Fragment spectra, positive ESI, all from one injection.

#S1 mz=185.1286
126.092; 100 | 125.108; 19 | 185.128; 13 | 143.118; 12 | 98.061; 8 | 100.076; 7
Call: Ion formula C9H17N2O2+; adduct and structure open. Likely class: Pyrrolidines. It comes off at 98 s.
Peaks: 98.061: C5H8NO+ loss of C4H9NO | 100.076: C5H10NO+ loss of C4H7NO | 125.108: C7H13N2+ loss of C2H4O2 | 126.092: C7H12NO+ loss of C2H5NO | 143.118: C7H15N2O+ loss of C2H2O | 185.128: C9H17N2O2+ precursor

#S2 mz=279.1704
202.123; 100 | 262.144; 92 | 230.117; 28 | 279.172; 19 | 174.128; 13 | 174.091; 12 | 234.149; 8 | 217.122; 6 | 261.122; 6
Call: Ion formula C15H23N2O3+; adduct and structure open. It comes off at 95 s.
Peaks: 174.091: C11H12NO+ | 174.128: C12H16N+ | 202.123: C13H16NO+ loss of C2H7NO2 | 217.122: C14H17O2+ loss of CH6N2O | 230.117: C14H16NO2+ loss of CH7NO | 234.149: C14H20NO2+ loss of CH3NO | 262.144: C15H20NO3+ loss of NH3 | 279.172: C15H23N2O3+ precursor

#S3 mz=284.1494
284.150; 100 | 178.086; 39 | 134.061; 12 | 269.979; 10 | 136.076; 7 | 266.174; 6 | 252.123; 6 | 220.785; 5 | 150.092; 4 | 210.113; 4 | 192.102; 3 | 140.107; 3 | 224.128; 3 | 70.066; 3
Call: Best ion formula, uncertain: C14H22NO5+. It comes off at 87 s.
Peaks: 70.066: C4H8N+ | 134.061: C8H8NO+ | 136.076: C8H10NO+ | 140.107: C8H14NO+ | 150.092: C9H12NO+ | 178.086: C10H12NO2+ | 192.102: C11H14NO2+ loss of C3H8O3 | 210.113: C11H16NO3+ loss of C3H6O2 | 224.128: C12H18NO3+ loss of C2H4O2 | 252.123: C13H18NO4+ loss of CH4O | 284.150: C14H22NO5+ precursor

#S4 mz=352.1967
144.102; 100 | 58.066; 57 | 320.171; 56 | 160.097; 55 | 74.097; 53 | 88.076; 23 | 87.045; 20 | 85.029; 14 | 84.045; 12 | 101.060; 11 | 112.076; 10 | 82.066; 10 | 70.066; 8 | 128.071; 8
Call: C15H30NO8+; most likely C15H29NO8 as [M+H]+. No structure assigned. Likely class: Organooxygen compounds. It comes off at 88 s.
Peaks: 58.066: C3H8N+ | 70.066: C4H8N+ | 74.097: C4H12N+ | 82.066: C5H8N+ | 84.045: C4H6NO+ | 85.029: C4H5O2+ | 87.045: C4H7O2+ | 88.076: C4H10NO+ | 101.060: C5H9O2+ | 112.076: C6H10NO+ | 128.071: C6H10NO2+ | 144.102: C7H14NO2+ | 160.097: C7H14NO3+ | 320.171: C14H26NO7+ loss of CH4O

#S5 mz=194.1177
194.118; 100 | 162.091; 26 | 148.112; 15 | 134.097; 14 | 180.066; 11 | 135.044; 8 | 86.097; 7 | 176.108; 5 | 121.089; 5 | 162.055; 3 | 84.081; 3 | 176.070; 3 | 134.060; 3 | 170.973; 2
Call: Ion formula C11H16NO2+; adduct and structure open. It comes off at 94 s.
Peaks: 84.081: C5H10N+ | 86.097: C5H12N+ | 121.089: C8H11N+• | 134.060: C8H8NO+ loss of C3H8O | 134.097: C9H12N+ loss of C2H4O2 | 135.044: C8H7O2+ loss of C3H9N | 148.112: C10H14N+ loss of CH2O2 | 162.091: C10H12NO+ loss of CH4O | 176.108: C11H14NO+ loss of H2O | 194.118: C11H16NO2+ precursor

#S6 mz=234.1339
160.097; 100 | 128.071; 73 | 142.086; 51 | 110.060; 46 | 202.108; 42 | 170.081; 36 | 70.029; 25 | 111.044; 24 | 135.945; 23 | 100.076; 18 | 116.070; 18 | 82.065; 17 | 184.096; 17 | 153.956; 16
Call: C10H20NO5+; most likely C10H19NO5 as [M+H]+. No structure assigned. It comes off at 86 s.
Peaks: 70.029: C3H4NO+ | 82.065: C5H8N+ | 100.076: C5H10NO+ | 110.060: C6H8NO+ | 111.044: C6H7O2+ | 116.070: C5H10NO2+ | 128.071: C6H10NO2+ | 142.086: C7H12NO2+ loss of C3H8O3 | 160.097: C7H14NO3+ loss of C3H6O2 | 170.081: C8H12NO3+ loss of C2H8O2 | 184.096: C9H14NO3+ loss of CH6O2 | 202.108: C9H16NO4+ loss of CH4O

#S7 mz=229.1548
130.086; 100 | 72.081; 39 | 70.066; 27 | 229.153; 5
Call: C11H21N2O3+; most likely C11H20N2O3 as [M+H]+. No structure assigned. Likely class: Carboxylic acids and derivatives. It comes off at 98 s.
Peaks: 70.066: C4H8N+ | 72.081: C4H10N+ | 130.086: C6H12NO2+ loss of C5H9NO | 229.153: C11H21N2O3+ precursor

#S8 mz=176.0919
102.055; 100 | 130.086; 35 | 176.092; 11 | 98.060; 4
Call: Ion formula C7H14NO4+; adduct and structure open. Likely class: Carboxylic acids and derivatives. It comes off at 98 s.
Peaks: 98.060: C5H8NO+ loss of C2H6O3 | 102.055: C4H8NO2+ loss of C3H6O2 | 130.086: C6H12NO2+ loss of CH2O2 | 176.092: C7H14NO4+ precursor

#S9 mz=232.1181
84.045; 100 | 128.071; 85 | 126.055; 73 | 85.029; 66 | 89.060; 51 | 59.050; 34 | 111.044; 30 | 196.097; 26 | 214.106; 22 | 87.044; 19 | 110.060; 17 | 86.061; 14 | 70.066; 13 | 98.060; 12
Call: Ion formula C10H18NO5+; adduct and structure open. It comes off at 91 s.
Peaks: 59.050: C3H7O+ | 70.066: C4H8N+ | 84.045: C4H6NO+ | 85.029: C4H5O2+ | 86.061: C4H8NO+ | 87.044: C4H7O2+ | 89.060: C4H9O2+ | 98.060: C5H8NO+ | 110.060: C6H8NO+ | 111.044: C6H7O2+ | 126.055: C6H8NO2+ | 128.071: C6H10NO2+ | 196.097: C10H14NO3+ loss of 2 H2O

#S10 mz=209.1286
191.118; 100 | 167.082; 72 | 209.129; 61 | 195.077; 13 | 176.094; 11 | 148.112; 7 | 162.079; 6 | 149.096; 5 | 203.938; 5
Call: Ion formula C11H17N2O2+; adduct and structure open. It comes off at 92 s.
Peaks: 148.112: C10H14N+ loss of CH3NO2 | 149.096: C10H13O+ loss of CH4N2O | 167.082: C8H11N2O2+ loss of C3H6 | 176.094: C10H12N2O+• | 191.118: C11H15N2O+ loss of H2O | 209.129: C11H17N2O2+ precursor

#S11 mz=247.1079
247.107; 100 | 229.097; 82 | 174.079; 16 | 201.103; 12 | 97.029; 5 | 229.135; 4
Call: Ion formula C13H15N2O3+; adduct and structure open. It comes off at 89 s.
Peaks: 97.029: C5H5O2+ | 174.079: C10H10N2O+• | 201.103: C12H13N2O+ loss of CH2O2 | 229.097: C13H13N2O2+ loss of H2O | 247.107: C13H15N2O3+ precursor

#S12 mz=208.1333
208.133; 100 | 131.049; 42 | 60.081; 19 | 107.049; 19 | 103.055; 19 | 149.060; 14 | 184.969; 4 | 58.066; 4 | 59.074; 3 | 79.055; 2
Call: Ion formula C12H18NO2+; adduct and structure open. It comes off at 91 s.
Peaks: 58.066: C3H8N+ | 60.081: C3H10N+ | 79.055: C6H7+ | 103.055: C8H7+ | 107.049: C7H7O+ | 131.049: C9H7O+ loss of C3H11NO | 149.060: C9H9O2+ loss of C3H9N | 208.133: C12H18NO2+ precursor

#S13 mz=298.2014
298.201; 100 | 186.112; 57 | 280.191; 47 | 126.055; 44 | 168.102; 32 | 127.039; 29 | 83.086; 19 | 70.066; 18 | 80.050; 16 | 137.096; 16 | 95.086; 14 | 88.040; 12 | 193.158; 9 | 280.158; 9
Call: Ion formula C16H28NO4+; adduct and structure open. It comes off at 86 s.
Peaks: 70.066: C4H8N+ | 80.050: C5H6N+ | 83.086: C6H11+ | 88.040: C3H6NO2+ | 95.086: C7H11+ | 126.055: C6H8NO2+ | 127.039: C6H7O3+ | 137.096: C9H13O+ | 168.102: C9H14NO2+ | 186.112: C9H16NO3+ | 193.158: C13H21O+ | 280.191: C16H26NO3+ loss of H2O | 298.201: C16H28NO4+ precursor

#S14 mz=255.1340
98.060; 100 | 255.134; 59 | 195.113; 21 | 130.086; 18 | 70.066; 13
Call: Ion formula C12H19N2O4+; adduct and structure open. Likely class: Carboxylic acids and derivatives. It comes off at 98 s.
Peaks: 70.066: C4H8N+ | 98.060: C5H8NO+ | 130.086: C6H12NO2+ | 195.113: C10H15N2O2+ loss of C2H4O2 | 255.134: C12H19N2O4+ precursor

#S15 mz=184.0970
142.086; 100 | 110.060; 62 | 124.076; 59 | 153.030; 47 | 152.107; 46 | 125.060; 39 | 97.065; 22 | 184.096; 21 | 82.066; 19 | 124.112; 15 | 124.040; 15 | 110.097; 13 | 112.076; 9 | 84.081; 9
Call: Ion formula C9H14NO3+; adduct and structure open. May be an in-source fragment. It comes off at 85 s.
Peaks: 82.066: C5H8N+ | 84.081: C5H10N+ | 97.065: C6H9O+ loss of C3H5NO2 | 110.060: C6H8NO+ loss of C3H6O2 | 110.097: C7H12N+ loss of C2H2O3 | 112.076: C6H10NO+ loss of C3H4O2 | 124.040: C6H6NO2+ loss of C3H8O | 124.076: C7H10NO+ loss of C2H4O2 | 125.060: C7H9O2+ loss of C2H5NO | 142.086: C7H12NO2+ loss of C2H2O | 184.096: C9H14NO3+ precursor

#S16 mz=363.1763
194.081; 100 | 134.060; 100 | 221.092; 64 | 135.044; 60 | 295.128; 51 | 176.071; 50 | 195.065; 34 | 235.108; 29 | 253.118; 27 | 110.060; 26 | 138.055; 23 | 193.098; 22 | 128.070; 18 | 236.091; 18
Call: C15H27N2O8+; most likely C15H26N2O8 as [M+H]+. No structure assigned. Likely class: Organooxygen compounds. It comes off at 95 s.
Peaks: 110.060: C6H8NO+ | 128.070: C6H10NO2+ | 134.060: C8H8NO+ | 135.044: C8H7O2+ | 138.055: C7H8NO2+ | 176.071: C10H10NO2+ | 193.098: C10H13N2O2+ | 194.081: C10H12NO3+ | 195.065: C10H11O4+ | 235.108: C12H15N2O3+ | 236.091: C12H14NO4+ | 253.118: C12H17N2O4+
Chance of each structure for C15H26N2O8 [M+H]+: COC(=O)C1(OC)CC(O)C(NC(C)=O)C(C(NC(C)=O)C(C)O)O1 (in silico): 0.14 | none of these: 0.86

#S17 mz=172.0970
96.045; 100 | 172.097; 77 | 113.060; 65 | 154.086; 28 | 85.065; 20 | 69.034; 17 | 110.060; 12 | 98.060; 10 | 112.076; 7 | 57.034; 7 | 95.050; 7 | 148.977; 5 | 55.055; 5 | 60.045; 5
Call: Ion formula C8H14NO3+; adduct and structure open. It comes off at 97 s.
Peaks: 55.055: C4H7+ | 57.034: C3H5O+ | 60.045: C2H6NO+ | 69.034: C4H5O+ | 85.065: C5H9O+ loss of C3H5NO2 | 95.050: C6H7O+ loss of C2H7NO2 | 96.045: C5H6NO+ loss of C3H8O2 | 98.060: C5H8NO+ loss of C3H6O2 | 110.060: C6H8NO+ loss of C2H6O2 | 112.076: C6H10NO+ loss of C2H4O2 | 113.060: C6H9O2+ loss of C2H5NO | 154.086: C8H12NO2+ loss of H2O | 172.097: C8H14NO3+ precursor

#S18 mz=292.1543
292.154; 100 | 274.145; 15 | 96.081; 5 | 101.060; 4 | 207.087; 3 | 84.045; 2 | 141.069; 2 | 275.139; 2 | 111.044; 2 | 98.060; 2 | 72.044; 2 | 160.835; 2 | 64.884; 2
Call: Ion formula C16H22NO4+; adduct and structure open. It comes off at 88 s.
Peaks: 72.044: C3H6NO+ | 84.045: C4H6NO+ | 96.081: C6H10N+ | 98.060: C5H8NO+ | 101.060: C5H9O2+ | 111.044: C6H7O2+ | 141.069: C11H9+ | 274.145: C16H20NO3+ loss of H2O | 292.154: C16H22NO4+ precursor

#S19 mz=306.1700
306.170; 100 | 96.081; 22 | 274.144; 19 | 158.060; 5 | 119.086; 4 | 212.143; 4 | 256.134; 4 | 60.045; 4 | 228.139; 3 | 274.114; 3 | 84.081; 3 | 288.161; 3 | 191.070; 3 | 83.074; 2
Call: C17H24NO4+; most likely C17H23NO4 as [M+H]+. No structure assigned. It comes off at 88 s.
Peaks: 60.045: C2H6NO+ | 84.081: C5H10N+ | 96.081: C6H10N+ | 119.086: C9H11+ | 158.060: C10H8NO+ | 191.070: C11H11O3+ | 212.143: C15H18N+ loss of C2H6O4 | 228.139: C15H18NO+ loss of C2H6O3 | 256.134: C16H18NO2+ loss of CH6O2 | 274.144: C16H20NO3+ loss of CH4O | 306.170: C17H24NO4+ precursor
Chance of each structure for C17H23NO4 [M+H]+: COC1CC=C2CCN3CCCC4(O)COC(=O)C=C4C23C1: 0.18 | none of these: 0.82

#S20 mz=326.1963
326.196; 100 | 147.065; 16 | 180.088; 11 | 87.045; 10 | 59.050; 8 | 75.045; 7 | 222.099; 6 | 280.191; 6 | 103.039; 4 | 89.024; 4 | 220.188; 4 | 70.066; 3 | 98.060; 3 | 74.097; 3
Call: Ion formula C17H28NO5+; adduct and structure open. It comes off at 95 s.
Peaks: 59.050: C3H7O+ | 70.066: C4H8N+ | 74.097: C4H12N+ | 75.045: C3H7O2+ | 87.045: C4H7O2+ | 89.024: C3H5O3+ | 98.060: C5H8NO+ | 103.039: C4H7O3+ | 147.065: C6H11O4+ | 180.088: C6H14NO5+ | 280.191: C16H26NO3+ loss of CH2O2 | 326.196: C17H28NO5+ precursor

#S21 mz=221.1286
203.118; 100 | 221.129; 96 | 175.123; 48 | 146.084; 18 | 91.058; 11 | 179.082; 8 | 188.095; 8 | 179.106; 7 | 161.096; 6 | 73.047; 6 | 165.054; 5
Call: C12H17N2O2+; most likely C12H16N2O2 as [M+H]+. No structure assigned. It comes off at 93 s.
Peaks: 146.084: C9H10N2+• | 161.096: C11H13O+ loss of CH4N2O | 175.123: C11H15N2+ loss of CH2O2 | 179.082: C9H11N2O2+ loss of C3H6 | 203.118: C12H15N2O+ loss of H2O | 221.129: C12H17N2O2+ precursor

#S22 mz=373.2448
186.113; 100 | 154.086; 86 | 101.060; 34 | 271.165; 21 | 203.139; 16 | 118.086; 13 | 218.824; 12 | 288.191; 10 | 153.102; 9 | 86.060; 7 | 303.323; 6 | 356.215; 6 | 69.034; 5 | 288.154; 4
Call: C17H33N4O5+; most likely C17H32N4O5 as [M+H]+. No structure assigned. Likely class: Carboxylic acids and derivatives. It comes off at 87 s.
Peaks: 69.034: C4H5O+ | 86.060: C4H8NO+ | 101.060: C5H9O2+ | 118.086: C5H12NO2+ | 153.102: C8H13N2O+ | 154.086: C8H12NO2+ | 186.113: C9H16NO3+ | 203.139: C9H19N2O3+ | 271.165: C13H23N2O4+
Chance of each structure for C17H32N4O5 [M+H]+: COC(=O)CCCNC(=O)CCCNC(=O)CCCNC(=O)CCCN (in silico): 0.21 | none of these: 0.79

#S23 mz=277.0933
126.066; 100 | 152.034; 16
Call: Best ion formula, uncertain: C12H13N4O4+. It comes off at 91 s.
Peaks: 126.066: C5H8N3O+ | 152.034: C7H6NO3+

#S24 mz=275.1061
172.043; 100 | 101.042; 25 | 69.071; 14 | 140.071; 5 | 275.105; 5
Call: Best ion formula, uncertain: C11H19N2O4S+. It comes off at 95 s.
Peaks: 69.071: C5H9+ | 101.042: C5H9S+ | 140.071: C7H10NO2+ | 172.043: C7H10NO2S+ | 275.105: C11H19N2O4S+ precursor

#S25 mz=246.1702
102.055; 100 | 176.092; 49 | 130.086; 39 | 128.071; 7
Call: Ion formula C12H24NO4+; adduct and structure open. Likely class: Carboxylic acids and derivatives. It comes off at 97 s.
Peaks: 102.055: C4H8NO2+ | 128.071: C6H10NO2+ | 130.086: C6H12NO2+ | 176.092: C7H14NO4+ loss of C5H10

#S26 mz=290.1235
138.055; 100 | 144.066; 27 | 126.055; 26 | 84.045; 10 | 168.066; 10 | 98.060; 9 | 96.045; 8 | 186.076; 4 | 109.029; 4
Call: Ion formula C12H20NO7+; adduct and structure open. Likely class: Organooxygen compounds. It comes off at 90 s.
Peaks: 84.045: C4H6NO+ | 96.045: C5H6NO+ | 98.060: C5H8NO+ | 109.029: C6H5O2+ | 126.055: C6H8NO2+ | 138.055: C7H8NO2+ | 144.066: C6H10NO3+ | 168.066: C8H10NO3+ | 186.076: C8H12NO4+

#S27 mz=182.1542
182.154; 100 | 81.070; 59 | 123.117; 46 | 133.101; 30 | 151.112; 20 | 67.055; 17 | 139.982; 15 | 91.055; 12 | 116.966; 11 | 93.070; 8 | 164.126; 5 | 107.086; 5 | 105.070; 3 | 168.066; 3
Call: Ion formula C11H20NO+; adduct and structure open. It comes off at 89 s.
Peaks: 67.055: C5H7+ | 81.070: C6H9+ | 91.055: C7H7+ loss of C4H13NO | 93.070: C7H9+ loss of C4H11NO | 105.070: C8H9+ loss of C3H11NO | 107.086: C8H11+ loss of C3H9NO | 123.117: C9H15+ loss of C2H5NO | 133.101: C10H13+ loss of CH7NO | 151.112: C10H15O+ loss of CH5N | 182.154: C11H20NO+ precursor

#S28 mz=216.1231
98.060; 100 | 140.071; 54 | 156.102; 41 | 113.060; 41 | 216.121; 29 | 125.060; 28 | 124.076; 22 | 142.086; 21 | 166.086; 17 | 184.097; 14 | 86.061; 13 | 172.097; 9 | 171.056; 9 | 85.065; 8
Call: Ion formula C10H18NO4+; adduct and structure open. It comes off at 91 s.
Peaks: 85.065: C5H9O+ | 86.061: C4H8NO+ | 98.060: C5H8NO+ | 113.060: C6H9O2+ | 124.076: C7H10NO+ loss of C3H8O3 | 125.060: C7H9O2+ loss of C3H9NO2 | 140.071: C7H10NO2+ loss of C3H8O2 | 142.086: C7H12NO2+ loss of C3H6O2 | 156.102: C8H14NO2+ loss of C2H4O2 | 166.086: C9H12NO2+ loss of CH6O2 | 172.097: C8H14NO3+ loss of C2H4O | 184.097: C9H14NO3+ loss of CH4O | 216.121: C10H18NO4+ precursor

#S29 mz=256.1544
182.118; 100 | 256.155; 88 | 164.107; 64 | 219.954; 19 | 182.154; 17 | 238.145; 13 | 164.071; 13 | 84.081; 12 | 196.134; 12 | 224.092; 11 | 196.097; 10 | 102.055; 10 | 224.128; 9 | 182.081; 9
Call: Ion formula C13H22NO4+; adduct and structure open. It comes off at 93 s.
Peaks: 84.081: C5H10N+ | 102.055: C4H8NO2+ | 164.107: C10H14NO+ loss of C3H8O3 | 182.081: C9H12NO3+ loss of C4H10O | 182.118: C10H16NO2+ loss of C3H6O2 | 182.154: C11H20NO+ loss of C2H2O3 | 196.097: C10H14NO3+ loss of C3H8O | 196.134: C11H18NO2+ loss of C2H4O2 | 224.128: C12H18NO3+ loss of CH4O | 256.155: C13H22NO4+ precursor

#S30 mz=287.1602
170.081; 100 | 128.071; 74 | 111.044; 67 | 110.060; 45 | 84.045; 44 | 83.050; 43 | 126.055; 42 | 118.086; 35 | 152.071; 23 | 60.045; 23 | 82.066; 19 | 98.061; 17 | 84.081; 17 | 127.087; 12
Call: Ion formula C13H23N2O5+; adduct and structure open. It comes off at 95 s.
Peaks: 60.045: C2H6NO+ | 82.066: C5H8N+ | 83.050: C5H7O+ | 84.045: C4H6NO+ | 84.081: C5H10N+ | 98.061: C5H8NO+ | 110.060: C6H8NO+ | 111.044: C6H7O2+ | 118.086: C5H12NO2+ | 126.055: C6H8NO2+ | 127.087: C6H11N2O+ | 128.071: C6H10NO2+ | 152.071: C8H10NO2+ | 170.081: C8H12NO3+

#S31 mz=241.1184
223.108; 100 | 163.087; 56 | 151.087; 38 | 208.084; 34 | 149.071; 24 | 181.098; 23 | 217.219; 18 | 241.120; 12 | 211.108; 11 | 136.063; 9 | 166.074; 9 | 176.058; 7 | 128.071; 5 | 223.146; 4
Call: C11H17N2O4+; most likely C11H16N2O4 as [M+H]+. No structure assigned. Likely class: Benzene and substituted derivatives. It comes off at 90 s.
Peaks: 128.071: C6H10NO2+ | 149.071: C8H9N2O+ loss of C3H8O3 | 151.087: C8H11N2O+ loss of C3H6O3 | 163.087: C9H11N2O+ loss of C2H6O3 | 181.098: C9H13N2O2+ loss of C2H4O2 | 208.084: C10H12N2O3+• | 211.108: C10H15N2O3+ loss of CH2O | 223.108: C11H15N2O3+ loss of H2O | 241.120: C11H17N2O4+ precursor

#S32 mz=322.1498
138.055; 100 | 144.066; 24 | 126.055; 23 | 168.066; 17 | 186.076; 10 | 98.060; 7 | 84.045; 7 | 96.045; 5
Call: Ion formula C13H24NO8+; adduct and structure open. Likely class: Organooxygen compounds. It comes off at 90 s.
Peaks: 84.045: C4H6NO+ | 96.045: C5H6NO+ | 98.060: C5H8NO+ | 126.055: C6H8NO2+ | 138.055: C7H8NO2+ | 144.066: C6H10NO3+ | 168.066: C8H10NO3+ | 186.076: C8H12NO4+

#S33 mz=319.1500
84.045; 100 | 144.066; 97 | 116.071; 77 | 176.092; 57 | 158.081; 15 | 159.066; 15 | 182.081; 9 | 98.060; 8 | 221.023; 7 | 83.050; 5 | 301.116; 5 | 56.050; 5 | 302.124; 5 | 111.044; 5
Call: C13H23N2O7+; most likely C13H22N2O7 as [M+H]+. No structure assigned. Likely class: Carboxylic acids and derivatives. It comes off at 90 s.
Peaks: 56.050: C3H6N+ | 83.050: C5H7O+ | 84.045: C4H6NO+ | 98.060: C5H8NO+ | 111.044: C6H7O2+ | 116.071: C5H10NO2+ | 144.066: C6H10NO3+ | 158.081: C7H12NO3+ | 159.066: C7H11O4+ | 176.092: C7H14NO4+ | 182.081: C9H12NO3+ | 302.124: C13H20NO7+ loss of NH3
Chance of each structure for C13H22N2O7 [M+H]+: COC(=O)CCC(NC(=O)CCC(N)C(=O)OC)C(=O)OC: 0.47 | none of these: 0.53

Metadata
Source given for the study: environmental samples
Mass spectrometer: Q Exactive HF
Preparation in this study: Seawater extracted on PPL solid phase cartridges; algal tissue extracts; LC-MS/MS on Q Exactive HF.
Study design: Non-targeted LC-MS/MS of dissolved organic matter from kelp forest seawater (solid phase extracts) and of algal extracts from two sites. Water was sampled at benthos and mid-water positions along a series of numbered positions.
Setting: kelp forest site 1
Extract: PPL solid phase extraction
Material: seawater dissolved organic matter
Water position: Benthos
Dataset: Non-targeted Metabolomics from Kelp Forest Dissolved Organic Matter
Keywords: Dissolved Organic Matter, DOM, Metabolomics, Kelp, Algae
